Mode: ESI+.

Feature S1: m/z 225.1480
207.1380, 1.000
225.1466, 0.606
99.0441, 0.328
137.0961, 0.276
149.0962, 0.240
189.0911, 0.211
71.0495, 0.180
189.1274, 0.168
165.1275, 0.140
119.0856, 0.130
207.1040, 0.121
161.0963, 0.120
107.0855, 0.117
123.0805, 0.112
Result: Unassigned. RT = 166 s

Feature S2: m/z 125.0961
125.0961, 1.000
55.0548, 0.881 [C4H7+ (loss of C4H6O)]
81.0701, 0.422 [C6H9+ (loss of C2H4O)]
97.1012, 0.417 [C7H13+ (loss of CO)]
107.0855, 0.294 [C8H11+ (loss of H2O)]
84.9598, 0.262
79.0544, 0.256 [C6H7+ (loss of C2H6O)]
69.0702, 0.238 [C5H9+ (loss of C3H4O)]
67.0546, 0.160 [C5H7+ (loss of C3H6O)]
83.0493, 0.145 [C5H7O+ (loss of C3H6)]
55.0184, 0.145 [C3H3O+ (loss of C5H10)]
81.0145, 0.128
83.0857, 0.114 [C6H11+ (loss of C2H2O)]
90.0196, 0.103
Result: The ion is C8H13O+. RT = 166 s

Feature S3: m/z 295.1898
99.0441, 1.000 [C5H7O2+]
135.0804, 0.950
125.0961, 0.793
159.1169, 0.785 [C12H15+]
95.0856, 0.740 [C7H11+]
107.0855, 0.728 [C8H11+]
123.0804, 0.640
109.0648, 0.532 [C7H9O+]
93.0700, 0.524 [C7H9+]
137.0961, 0.521 [C9H13O+]
99.0805, 0.480 [C6H11O+]
119.0856, 0.467 [C9H11+]
201.1274, 0.452 [C14H17O+ (loss of C3H10O3)]
149.0962, 0.427 [C10H13O+]
Result: The ion is C17H27O4+. RT = 166 s

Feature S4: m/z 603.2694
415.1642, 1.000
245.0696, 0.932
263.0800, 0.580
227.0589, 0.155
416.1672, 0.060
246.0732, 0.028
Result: Unknown. RT = 167 s

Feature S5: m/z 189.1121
97.1012, 1.000 [C7H13+ (loss of C2H4O4)]
125.0961, 0.996
189.1122, 0.344 [precursor]
83.0857, 0.326 [C6H11+]
55.0548, 0.235 [C4H7+]
107.0856, 0.213 [C8H11+ (loss of CH6O4)]
67.0546, 0.082 [C5H7+]
81.0701, 0.074 [C6H9+]
69.0339, 0.072 [C4H5O+]
135.0804, 0.069
171.1019, 0.063 [C9H15O3+ (loss of H2O)]
79.0545, 0.062 [C6H7+]
153.0909, 0.055 [C9H13O2+ (loss of 2 H2O)]
143.1067, 0.048 [C8H15O2+ (loss of CH2O2)]
Result: The ion is C9H17O4+. Likely class: Fatty Acyls. RT = 167 s

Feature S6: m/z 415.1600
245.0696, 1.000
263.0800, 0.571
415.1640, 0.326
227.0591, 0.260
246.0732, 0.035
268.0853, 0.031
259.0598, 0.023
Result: Unassigned. RT = 167 s

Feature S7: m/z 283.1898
247.1693, 1.000 [C16H23O2+ (loss of 2 H2O)]
179.1067, 0.993 [C11H15O2+]
119.0856, 0.982 [C9H11+]
71.0495, 0.942 [C4H7O+]
99.0442, 0.931 [C5H7O2+]
135.1168, 0.894 [C10H15+]
133.1012, 0.866
163.1119, 0.859 [C11H15O+]
261.0417, 0.858
161.0962, 0.851
107.0855, 0.819 [C8H11+]
265.1798, 0.782 [C16H25O3+ (loss of H2O)]
95.0492, 0.782 [C6H7O+]
181.1224, 0.760 [C11H17O2+]
Result: Tentative composition C16H27O4+. RT = 170 s.
Possible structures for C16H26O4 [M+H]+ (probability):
  14% CC1CCC2C(C)C(C)OC3OC4(C)CCC1C32OO4
  4% CCCC12CCC3C(C)CCC4CCOC(O1)C43OO2
  82% not listed

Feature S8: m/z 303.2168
249.1850, 1.000 [C16H25O2+ (loss of 3 H2O)]
267.1953, 0.854 [C16H27O3+ (loss of 2 H2O)]
163.1119, 0.821 [C11H15O+]
181.1224, 0.816
97.0649, 0.423 [C6H9O+]
127.1118, 0.396 [C8H15O+]
155.1068, 0.285 [C9H15O2+]
165.1275, 0.263 [C11H17O+]
71.0495, 0.247 [C4H7O+]
151.1119, 0.235 [C10H15O+]
267.1595, 0.209
107.0856, 0.205 [C8H11+]
111.0805, 0.187 [C7H11O+]
85.0650, 0.160 [C5H9O+]
Result: Likely formula C16H30O5 ([M+H]+, ion C16H31O5+). RT = 170 s

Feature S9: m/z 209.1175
191.1067, 1.000 [C12H15O2+ (loss of H2O)]
145.1012, 0.835 [C11H13+ (loss of CH2O2 + H2O)]
109.0648, 0.780 [C7H9O+]
163.1118, 0.772 [C11H15O+ (loss of CH2O2)]
151.0754, 0.682 [C9H11O2+ (loss of C3H6O)]
99.0441, 0.453 [C5H7O2+]
84.9598, 0.430
93.0700, 0.358 [C7H9+]
107.0855, 0.338 [C8H11+]
81.0701, 0.338 [C6H9+]
81.0337, 0.334 [C5H5O+]
121.1012, 0.325
123.0804, 0.316
105.0699, 0.273 [C8H9+]
Result: The ion is C12H17O3+. RT = 170 s

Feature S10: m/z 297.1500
133.0648, 1.000 [C9H9O+]
107.0491, 0.480 [C7H7O+]
175.1118, 0.157 [C12H15O+]
261.1845, 0.137
193.1224, 0.130 [C12H17O2+]
133.1010, 0.126
237.0910, 0.115 [C16H13O2+ (loss of C3H8O)]
99.0804, 0.091 [C6H11O+]
105.0699, 0.088 [C8H9+]
279.1362, 0.087
95.0855, 0.087 [C7H11+]
125.0597, 0.070 [C7H9O2+]
201.1274, 0.069 [C14H17O+ (loss of C5H4O2)]
191.1066, 0.068 [C12H15O2+]
Result: The ion is C19H21O3+. This ion alone may not settle the call. RT = 172 s

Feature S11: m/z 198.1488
198.1489, 1.000 [precursor]
180.1384, 0.385 [C11H18NO+ (loss of H2O)]
140.0468, 0.160
154.1228, 0.127 [C9H16NO+ (loss of C2H4O)]
138.0913, 0.064 [C8H12NO+ (loss of C3H8O)]
84.0446, 0.063 [C4H6NO+]
95.0492, 0.054 [C6H7O+]
177.0856, 0.046
121.1012, 0.039
155.0705, 0.033
95.0855, 0.032 [C7H11+]
123.0442, 0.031
93.0700, 0.029 [C7H9+]
152.1432, 0.029 [C10H18N+ (loss of CH2O2)]
Result: The ion is C11H20NO2+. RT = 172 s

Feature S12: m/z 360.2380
59.0497, 1.000 [C3H7O+]
143.1068, 0.598 [C8H15O2+]
99.0441, 0.442 [C5H7O2+]
125.0961, 0.402
279.1952, 0.267 [C17H27O3+ (loss of CH7NO3)]
107.0855, 0.255 [C8H11+]
307.1895, 0.250 [C18H27O4+ (loss of 2 H2O + NH3)]
123.0805, 0.240
153.0912, 0.235 [C9H13O2+]
127.0754, 0.216 [C7H11O2+]
261.1848, 0.215 [C17H25O2+ (loss of CH9NO4)]
161.1327, 0.214 [C12H17+]
137.0596, 0.199 [C8H9O2+]
71.0495, 0.197 [C4H7O+]
Result: Likely formula C18H30O6 ([M+NH4]+, ion C18H34NO6+). RT = 172 s

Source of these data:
Source: Homo sapiens
Instrument: Q Exactive
Preparation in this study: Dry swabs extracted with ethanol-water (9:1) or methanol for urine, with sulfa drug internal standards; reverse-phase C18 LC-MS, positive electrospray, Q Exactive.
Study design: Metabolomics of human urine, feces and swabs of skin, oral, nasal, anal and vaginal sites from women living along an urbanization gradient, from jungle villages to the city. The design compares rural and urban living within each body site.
This injection: method: C18 positive ESI, Q Exactive; material: oral cavity; extract: ethanol-water (9:1); clinical group: healthy
Data set: Amerindians UrbanizationGradient
Tags: feces, urine, skin, urban
